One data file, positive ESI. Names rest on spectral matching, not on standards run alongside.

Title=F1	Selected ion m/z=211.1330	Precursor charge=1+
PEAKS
211.133 [1000](C12H19O3+ precursor) 195.138 [157] 153.091 [557](C9H13O2+ (loss of C3H6O)) 151.112 [342](C10H15O+ (loss of C2H4O2)) 141.139 [240] 123.081 [962](C8H11O+ (loss of C4H8O2)) 121.101 [151](C9H13+ (loss of C3H6O3)) 95.086 [182](C7H11+ (loss of C5H8O3))
93.070 [154](C7H9+ (loss of C5H10O3)) 80.948 [260]
END
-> Composition C12H19O3+; not identified further. Eluted at 3.5 min.

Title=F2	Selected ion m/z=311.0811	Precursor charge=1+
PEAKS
311.081 [1000](C12H15N4O4S+ precursor) 245.104 [219](C12H13N4O2+ (loss of H2O2S)) 218.023 [136](C6H8N3O4S+ (piece *S(=O)(=O)Nc1cc(OC)nc(OC)n1)) 157.080 [57] 157.015 [45] 156.077 [863](C6H10N3O2+ (piece *Nc1cc(OC)nc(OC)n1)) 156.011 [742](C6H6NO2S+ (piece *S(=O)(=O)c1ccc(N)cc1)) 155.069 [55]
108.044 [373](C6H6NO+) 92.050 [151](C6H6N+ (piece *c1ccc(N)cc1))
END
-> Sulfadimethoxine, C12H14N4O4S, [M+H]+, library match (level 2). SMILES COc1cc(NS(=O)(=O)c2ccc(N)cc2)nc(OC)n1. Eluted at 3.2 min.

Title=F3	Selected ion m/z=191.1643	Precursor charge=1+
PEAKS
133.065 [25] 130.153 [17] 128.019 [73] 110.009 [19] 96.045 [19] 89.060 [23] 73.029 [526](C3H5O2+ (loss of C7H18O)) 60.053 [35]
59.050 [1000](C3H7O+ (loss of C7H16O2)) 57.070 [206](C4H9+ (loss of C6H14O3))
END
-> Ion C10H23O3+, likely [M+H]+ of C10H22O3; structure open. Class: Organooxygen compounds. Eluted at 3.5 min.
Ranked candidates for C10H22O3 [M+H]+: 1-(1-butoxypropan-2-yloxy)propan-2-ol, CCCCOCC(C)OCC(C)O, p=22%; 2-(2-butoxypropoxy)propan-1-ol, CCCCOC(C)COC(C)CO, p=6%; 3-(3-butoxypropoxy)propan-1-ol, CCCCOCCCOCCCO (in silico), p=4%; something else, p=68%

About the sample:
Acquired on: Q Exactive
Sample: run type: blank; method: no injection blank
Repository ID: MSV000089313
